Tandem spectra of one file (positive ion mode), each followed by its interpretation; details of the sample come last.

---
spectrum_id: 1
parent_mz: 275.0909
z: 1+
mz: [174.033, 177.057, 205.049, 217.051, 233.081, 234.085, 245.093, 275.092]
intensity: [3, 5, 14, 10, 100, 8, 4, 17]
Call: Composition C15H15O5+; not identified further. It comes off at 387 s.
Annotated peaks: 233.081: C13H13O4+ (loss of C2H2O) | 217.051: C12H9O4+ (loss of C3H6O) | 205.049: C11H9O4+ (loss of C4H6O)

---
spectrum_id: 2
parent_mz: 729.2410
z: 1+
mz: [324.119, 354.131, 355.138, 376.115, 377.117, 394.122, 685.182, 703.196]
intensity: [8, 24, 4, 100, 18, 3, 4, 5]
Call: Composition C40H38N2NaO10+; not identified further. It comes off at 395 s.
Annotated peaks: 324.119: C17H19NNaO4+

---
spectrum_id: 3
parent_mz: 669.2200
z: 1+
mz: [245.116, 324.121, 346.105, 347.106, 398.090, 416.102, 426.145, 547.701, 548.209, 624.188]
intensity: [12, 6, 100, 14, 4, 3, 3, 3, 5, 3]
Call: Composition C38H34N2NaO8+; not identified further. It comes off at 397 s.

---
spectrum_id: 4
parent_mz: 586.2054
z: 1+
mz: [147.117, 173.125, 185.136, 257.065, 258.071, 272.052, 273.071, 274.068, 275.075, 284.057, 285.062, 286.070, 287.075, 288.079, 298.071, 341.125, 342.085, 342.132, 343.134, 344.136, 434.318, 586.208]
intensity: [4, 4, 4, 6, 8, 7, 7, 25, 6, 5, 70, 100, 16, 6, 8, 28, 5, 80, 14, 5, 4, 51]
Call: Ion C33H32NO9+, likely [M+H]+ of C33H31NO9; structure open. It comes off at 409 s.
Annotated peaks: 586.208: precursor | 342.132: C19H20NO5+ | 341.125: C16H21O8+ | 298.071: C16H12NO5+ | 286.070: C15H12NO5+ | 285.062: C12H13O8+ | 284.057: C15H10NO5+ | 275.075: C11H15O8+ | 257.065: C11H13O7+

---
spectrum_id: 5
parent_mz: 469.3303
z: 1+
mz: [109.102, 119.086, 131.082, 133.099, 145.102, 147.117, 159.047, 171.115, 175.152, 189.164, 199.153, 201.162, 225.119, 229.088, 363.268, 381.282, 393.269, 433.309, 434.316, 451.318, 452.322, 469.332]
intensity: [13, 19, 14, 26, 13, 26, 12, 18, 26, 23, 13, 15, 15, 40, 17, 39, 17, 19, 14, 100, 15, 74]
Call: Composition C30H45O4+; not identified further. It comes off at 439 s.
Annotated peaks: 469.332: precursor | 451.318: C30H43O3+ (loss of H2O) | 433.309: C30H41O2+ (loss of 2 H2O) | 381.282: C26H37O2+ (loss of C4H8O2) | 363.268: C26H35O+ | 201.162: C15H21+ | 189.164: C14H21+ | 171.115: C13H15+ | 147.117: C11H15+ | 145.102: C11H13+ | 119.086: C9H11+ | 109.102: C8H13+
Structure candidates for C30H46O5 [M+H-H2O]+, most likely first: 11-Anhydro-16-oxoalisol A, CC(CC(O)C(O)C(C)(C)O)C1=C2C=CC3C4(C)CCC(=O)C(C)(C)C4CCC3(C)C2(C)CC1=O: 30% | other: 70%

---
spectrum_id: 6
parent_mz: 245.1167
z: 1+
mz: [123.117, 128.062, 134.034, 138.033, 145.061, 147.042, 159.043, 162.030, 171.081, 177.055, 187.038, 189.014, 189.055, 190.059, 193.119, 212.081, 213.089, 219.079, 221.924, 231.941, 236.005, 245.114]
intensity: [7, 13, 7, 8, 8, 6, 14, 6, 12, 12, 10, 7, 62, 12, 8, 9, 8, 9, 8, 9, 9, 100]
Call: Composition C15H17O3+; not identified further. Likely class: Coumarins and derivatives. It comes off at 453 s.
Annotated peaks: 245.114: precursor | 213.089: C14H13O2+ (loss of CH4O) | 189.055: C11H9O3+ (loss of C4H8) | 187.038: C11H7O3+ (loss of C4H10) | 177.055: C10H9O3+ (loss of C5H8) | 171.081: C12H11O+ (loss of C3H6O2) | 159.043: C10H7O2+ (loss of C5H10O)

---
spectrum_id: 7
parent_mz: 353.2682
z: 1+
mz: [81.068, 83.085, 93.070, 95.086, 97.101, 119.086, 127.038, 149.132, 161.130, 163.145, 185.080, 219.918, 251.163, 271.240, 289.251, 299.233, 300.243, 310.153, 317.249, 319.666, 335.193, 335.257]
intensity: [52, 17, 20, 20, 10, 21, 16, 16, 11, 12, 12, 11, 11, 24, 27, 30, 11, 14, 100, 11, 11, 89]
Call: Ion C21H37O4+, likely [M+H]+ of C21H36O4; structure open. It comes off at 518 s.
Annotated peaks: 335.257: C21H35O3+ (loss of H2O) | 317.249: C21H33O2+ (loss of 2 H2O) | 289.251: C20H33O+ (loss of CH2O2 + H2O) | 271.240: C20H31+ (loss of CH6O4) | 251.163: C15H23O3+ | 185.080: C9H13O4+ | 149.132: C11H17+ | 127.038: C6H7O3+ | 119.086: C9H11+ | 97.101: C7H13+ | 95.086: C7H11+ | 93.070: C7H9+ | 83.085: C6H11+ | 81.068: C6H9+
Structure candidates for C21H36O4 [M+H]+, most likely first: 4-methyl-5-oxo-2-pentadecyl-2H-furan-3-carboxylic acid, CCCCCCCCCCCCCCCC1OC(=O)C(C)=C1C(=O)O: 20% | 2-(hexadec-7-enyl)-3-itaconic acid, C=C(C(=O)O)C(CCCCCCC=CCCCCCCCC)C(=O)O: 4% | CCCCCC(C)(O)C=CC1CCC(=O)C1CCCCCCC(=O)O: 3% | other: 73%

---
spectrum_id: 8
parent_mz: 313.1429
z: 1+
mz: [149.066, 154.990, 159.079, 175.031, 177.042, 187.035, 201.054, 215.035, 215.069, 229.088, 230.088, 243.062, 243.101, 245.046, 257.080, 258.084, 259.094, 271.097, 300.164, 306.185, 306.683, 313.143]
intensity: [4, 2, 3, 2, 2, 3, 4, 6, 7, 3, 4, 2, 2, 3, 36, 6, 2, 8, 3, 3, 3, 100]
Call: Composition C19H21O4+; not identified further. May be an in-source fragment. It comes off at 521 s.
Annotated peaks: 313.143: precursor | 271.097: C16H15O4+ (loss of C3H6) | 257.080: C15H13O4+ (loss of C4H8) | 243.101: C15H15O3+ (loss of C4H6O) | 215.069: C13H11O3+ (loss of C6H10O) | 215.035: C12H7O4+ (loss of C7H14) | 201.054: C12H9O3+ | 159.079: C11H11O+

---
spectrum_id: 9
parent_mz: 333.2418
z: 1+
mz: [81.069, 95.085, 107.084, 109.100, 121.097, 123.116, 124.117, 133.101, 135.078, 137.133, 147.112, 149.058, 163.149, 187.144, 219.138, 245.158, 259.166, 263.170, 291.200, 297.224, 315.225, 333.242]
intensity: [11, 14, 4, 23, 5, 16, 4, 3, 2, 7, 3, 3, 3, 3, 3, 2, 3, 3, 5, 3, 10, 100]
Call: Composition C21H33O3+; not identified further. It comes off at 547 s.
Annotated peaks: 333.242: precursor | 219.138: C14H19O2+ | 163.149: C12H19+ | 149.058: C9H9O2+ | 137.133: C10H17+ | 133.101: C10H13+ | 123.116: C9H15+ | 109.100: C8H13+ | 107.084: C8H11+ | 95.085: C7H11+ | 81.069: C6H9+

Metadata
Species: Citrus sinensis
Instrument: maXis 4G
Preparation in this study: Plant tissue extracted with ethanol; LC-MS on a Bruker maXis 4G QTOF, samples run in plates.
Health: Sick
Genotype: rootstock: Swingle
Hlb disease rating: 5
Strain: Valencia
Material: Roots
Dataset: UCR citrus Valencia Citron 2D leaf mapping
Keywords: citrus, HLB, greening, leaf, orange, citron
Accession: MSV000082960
